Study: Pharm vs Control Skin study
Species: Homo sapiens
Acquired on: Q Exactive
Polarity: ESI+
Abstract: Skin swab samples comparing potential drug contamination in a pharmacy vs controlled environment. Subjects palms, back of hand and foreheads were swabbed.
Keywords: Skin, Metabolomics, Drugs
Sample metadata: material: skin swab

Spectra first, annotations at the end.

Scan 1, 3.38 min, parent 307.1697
#1 99.0444 0.06 [C5H7O2+]
#2 107.0493 1.00 [C7H7O+]
#3 109.0648 0.05 [C7H9O+]
#4 121.0650 0.08 [C8H9O+]
#5 131.0493 0.77 [C9H7O+]
#6 133.0649 0.25 [C9H9O+]
#7 147.0806 0.15 [C10H11O+]
#8 159.0807 0.19 [C11H11O+]
#9 161.0964 0.05 [C11H13O+]
#10 173.0963 0.39 [C12H13O+]
#11 187.1120 0.35 [C13H15O+]
#12 189.1283 0.08 [C13H17O+]
#13 213.1277 0.21 [C15H17O+ loss of C6H6O]
#14 289.1439 0.04
#15 289.1797 0.05
#16 307.1696 0.24 [C21H23O2+ (precursor)]
Scan 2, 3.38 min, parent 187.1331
#1 59.0497 0.08 [C3H7O+]
#2 67.0547 0.13 [C5H7+]
#3 71.0497 0.07 [C4H7O+]
#4 81.0702 0.58 [C6H9+]
#5 83.0858 0.25 [C6H11+]
#6 91.0544 0.08 [C7H7+ loss of C3H12O3]
#7 93.0701 0.15 [C7H9+ loss of C3H10O3]
#8 95.0857 0.19 [C7H11+ loss of C3H8O3]
#9 97.0651 0.17 [C6H9O+ loss of C4H10O2]
#10 105.0701 0.08 [C8H9+ loss of C2H10O3]
#11 109.0649 0.08 [C7H9O+ loss of C3H10O2]
#12 109.1014 0.10 [C8H13+ loss of C2H6O3]
#13 111.0808 0.06
#14 123.0809 0.21 [C8H11O+ loss of C2H8O2]
#15 123.1170 1.00 [C9H15+ loss of CH2O2 + H2O]
#16 127.0755 0.12 [C7H11O2+ loss of C3H8O]
#17 133.1012 0.37 [C10H13+ loss of 3 H2O]
#18 141.0913 0.21
#19 151.0756 0.07
#20 151.1124 0.09 [C10H15O+ loss of 2 H2O]
#21 169.1225 0.08 [C10H17O2+ loss of H2O]
#22 187.1328 0.24 [C10H19O3+ (precursor)]
Scan 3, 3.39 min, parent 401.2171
#1 55.0183 0.07 [C3H3O+]
#2 55.0549 0.06 [C4H7+]
#3 83.0857 0.09 [C6H11+]
#4 93.0701 0.05 [C7H9+]
#5 97.0650 1.00 [C6H9O+]
#6 97.1013 0.24 [C7H13+]
#7 107.0859 0.06 [C8H11+]
#8 111.0805 0.15 [C7H11O+]
#9 125.0962 0.25 [C8H13O+]
#10 139.0755 0.37 [C8H11O2+]
#11 153.0919 0.04 [C9H13O2+]
#12 157.0864 0.05 [C8H13O3+]
#13 167.0708 0.11 [C9H11O3+]
#14 171.1018 0.10 [C9H15O3+]
#15 189.1125 0.25 [C9H17O4+]
#16 227.1281 0.06 [C12H19O4+]
#17 245.1388 0.65 [C12H21O5+]
Scan 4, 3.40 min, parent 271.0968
#1 81.0702 0.09 [C6H9+]
#2 91.0544 0.11 [C7H7+]
#3 93.0699 0.08 [C7H9+]
#4 95.0492 0.08 [C6H7O+]
#5 97.0650 0.08 [C6H9O+]
#6 107.0491 0.08 [C7H7O+]
#7 109.1012 0.09
#8 119.0495 0.14 [C8H7O+]
#9 125.0962 0.08
#10 133.1013 0.10
#11 151.1124 0.09
#12 153.0702 0.14 [C12H9+]
#13 155.0860 0.15 [C12H11+]
#14 165.0701 0.57 [C13H9+]
#15 181.0658 0.08 [C13H9O+ loss of C3H6O3]
#16 183.0806 0.53 [C13H11O+ loss of C3H4O3]
#17 193.0649 0.19 [C14H9O+ loss of C2H6O3]
#18 211.0756 0.55 [C14H11O2+ loss of C2H4O2]
#19 221.0603 0.17 [C15H9O2+ loss of CH6O2]
#20 225.1119 0.09
#21 239.0704 0.12 [C15H11O3+ loss of CH4O]
#22 271.0966 1.00 [C16H15O4+ (precursor)]
Scan 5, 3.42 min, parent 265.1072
#1 117.0700 0.14 [C9H9+]
#2 145.0650 0.49 [C10H9O+]
#3 173.0600 1.00 [C11H9O2+ loss of C3H8O3]
#4 190.0626 0.22 [C11H10O3+•]
#5 203.0704 0.15 [C12H11O3+ loss of C2H6O2]
#6 205.0862 0.70 [C12H13O3+ loss of C2H4O2]
#7 217.0863 0.50 [C13H13O3+ loss of CH4O2]
#8 235.0968 0.05 [C13H15O4+ loss of CH2O]
Scan 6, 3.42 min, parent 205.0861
#1 115.0544 0.12 [C9H7+ loss of C3H6O3]
#2 117.0700 0.45 [C9H9+ loss of C3H4O3]
#3 145.0650 1.00 [C10H9O+ loss of C2H4O2]
#4 145.1012 0.05
#5 147.0807 0.04 [C10H11O+ loss of C2H2O2]
#6 155.0605 0.09
#7 161.0601 0.05 [C10H9O2+ loss of C2H4O]
#8 163.1120 0.12
#9 173.0600 0.69 [C11H9O2+ loss of CH4O]
#10 190.0627 0.25 [C11H10O3+•]
#11 205.0862 0.13 [C12H13O3+ (precursor)]
Scan 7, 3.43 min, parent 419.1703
#1 99.0444 0.05
#2 107.0494 0.11 [C7H7O+]
#3 145.0648 0.10 [C10H9O+]
#4 159.0808 0.06
#5 167.0705 0.63 [C9H11O3+]
#6 173.0600 0.25 [C11H9O2+]
#7 181.0502 0.07 [C9H9O4+]
#8 187.0755 0.07 [C12H11O2+]
#9 190.0625 0.07
#10 191.0703 0.05
#11 203.0705 0.05 [C12H11O3+]
#12 205.0862 0.39 [C12H13O3+]
#13 217.0864 0.29 [C13H13O3+]
#14 247.0968 0.14 [C14H15O4+]
#15 291.1031 0.06
#16 315.0871 0.38 [C17H15O6+]
#17 323.1296 0.05
#18 330.1103 1.00 [C18H18O6+•]
#19 343.1185 0.09 [C19H19O6+ loss of C3H8O2]
#20 351.1220 0.09
#21 369.1343 0.06
#22 383.1498 0.15
Scan 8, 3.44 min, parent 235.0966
#1 79.0545 0.08 [C6H7+]
#2 95.0494 0.08 [C6H7O+]
#3 95.0860 0.08 [C7H11+]
#4 105.0701 0.10 [C8H9+]
#5 107.0857 0.16 [C8H11+]
#6 117.0700 0.30 [C9H9+]
#7 119.0858 0.10 [C9H11+]
#8 133.1014 0.10 [C10H13+]
#9 145.0649 0.76 [C10H9O+ loss of C3H6O3]
#10 147.0804 0.10 [C10H11O+ loss of C3H4O3]
#11 155.0600 0.08
#12 171.1163 0.07
#13 173.0600 1.00 [C11H9O2+ loss of C2H6O2]
#14 175.0753 0.10 [C11H11O2+ loss of C2H4O2]
#15 175.1124 0.07
#16 189.0907 0.07 [C12H13O2+ loss of CH2O2]
#17 190.0621 0.27 [C11H10O3+•]
#18 203.0708 0.13 [C12H11O3+ loss of CH4O]
#19 205.0861 0.23 [C12H13O3+ loss of CH2O]
#20 217.0862 0.41 [C13H13O3+ loss of H2O]
#21 217.1230 0.09
#22 235.0966 0.10 [C13H15O4+ (precursor)]
Scan 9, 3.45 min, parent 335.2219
#1 81.0702 0.41 [C6H9+]
#2 85.0649 0.69 [C5H9O+]
#3 93.0701 0.35 [C7H9+]
#4 95.0857 0.37 [C7H11+]
#5 99.0443 0.39 [C5H7O2+]
#6 105.0703 0.33 [C8H9+]
#7 107.0860 0.60 [C8H11+]
#8 109.0650 0.41 [C7H9O+]
#9 121.1016 0.33 [C9H13+]
#10 123.0809 0.65 [C8H11O+]
#11 125.0963 1.00 [C8H13O+]
#12 133.1012 0.42 [C10H13+]
#13 135.0806 0.34 [C9H11O+]
#14 149.0966 0.39 [C10H13O+]
#15 151.1119 0.48 [C10H15O+]
#16 159.1172 0.34 [C12H15+]
#17 189.1279 0.33 [C13H17O+]
#18 207.1383 0.36 [C13H19O2+]
#19 235.1695 0.31 [C15H23O2+]
#20 299.2008 0.36 [C20H27O2+ loss of 2 H2O]
#21 317.2111 0.36 [C20H29O3+ loss of H2O]
#22 335.2229 0.52 [C20H31O4+ (precursor)]
Scan 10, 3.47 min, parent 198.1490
#1 86.0603 0.65 [C4H8NO+]
#2 95.0857 0.08 [C7H11+]
#3 98.0602 0.13 [C5H8NO+]
#4 100.0758 0.04 [C5H10NO+ loss of C6H10O]
#5 198.1491 1.00 [C11H20NO2+ (precursor)]
Scan 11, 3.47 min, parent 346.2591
#1 71.0495 0.14 [C4H7O+]
#2 85.0650 0.13 [C5H9O+]
#3 93.0701 0.15 [C7H9+]
#4 99.0807 0.14 [C6H11O+]
#5 105.0700 0.24 [C8H9+]
#6 107.0856 0.36 [C8H11+]
#7 109.1014 0.22 [C8H13+]
#8 123.0805 0.21 [C8H11O+]
#9 125.0962 0.23 [C8H13O+]
#10 127.1119 0.50 [C8H15O+]
#11 133.1013 0.16 [C10H13+]
#12 151.1119 0.19 [C10H15O+]
#13 155.1069 0.36 [C9H15O2+]
#14 165.1278 0.16 [C11H17O+]
#15 169.1225 0.18 [C10H17O2+]
#16 175.1483 0.37 [C13H19+]
#17 189.1276 0.24 [C13H17O+]
#18 193.1589 0.78
#19 211.1695 1.00 [C13H23O2+]
#20 275.2009 0.36 [C18H27O2+ loss of H9NO3]
#21 293.2113 0.51 [C18H29O3+ loss of 2 H2O + NH3]
#22 311.2221 0.95 [C18H31O4+ loss of H2O + NH3]
Scan 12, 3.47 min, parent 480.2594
#1 78.0949 0.04
#2 85.0286 0.08 [C4H5O2+]
#3 107.0493 1.00 [C7H7O+]
#4 133.0643 0.06 [C9H9O+]
#5 147.0810 0.09 [C10H11O+]
#6 189.1274 0.22 [C13H17O+]
#7 227.1277 0.07
#8 283.1697 0.48 [C19H23O2+]
#9 312.3769 0.07

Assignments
1 (307.1697): Composition C21H23O2+; not identified further.
2 (187.1331): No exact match. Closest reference: 3-hydroxy-8-undecenoic acid, CCC=CCCCCC(O)CC(=O)O ([M+H]+ 201.1485), shifted by -14.0157 (-CH2). So [M+H]+ of C10H18O3. The formula is firmer than the structure.
3 (401.2171): Formula only (level 4): C20H32O8, [M+H]+.
4 (271.0968): Ion C16H15O4+, likely [M+H]+ of C16H14O4; structure open.
Candidates for C16H14O4 [M+H]+, with the chance of each: COc1cc(C=Cc2ccc(O)c(C=O)c2)ccc1O 0.12; COc1cc(C=Cc2ccc(O)cc2)cc(C=O)c1O (in silico) 0.05; something else 0.83
5 (265.1072): Composition C14H17O5+; not identified further.
6 (205.0861): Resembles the [M+H-H2O]+ spectrum of Sinapyl alcohol (COc1cc(C=CCO)cc(OC)c1O, m/z 193.0859); the precursor differs by +C. That gives C12H13O3+. The formula is firmer than the structure. Possibly an in-source product of 5.
7 (419.1703): Level 3: C22H26O8 | [M+H]+ | syringaresinol or isomer | COc1cc(C2OCC3C(c4cc(OC)c(O)c(OC)c4)OCC23)cc(OC)c1O
8 (235.0966): Composition C13H15O4+; not identified further.
9 (335.2219): Composition C20H31O4+; not identified further.
10 (198.1490): Composition C11H20NO2+; not identified further.
11 (346.2591): Ion C18H36NO5+, likely [M+NH4]+ of C18H32O5; structure open.
12 (480.2594): Level 2: 2-[1,7-bis(4-hydroxyphenyl)heptan-3-yloxy]-6-(hydroxymethyl)oxane-3,4,5-triol | C25H34O8 | [M+NH4]+ | OCC1OC(OC(CCCCc2ccc(O)cc2)CCc2ccc(O)cc2)C(O)C(O)C1O Isomers are not excluded.
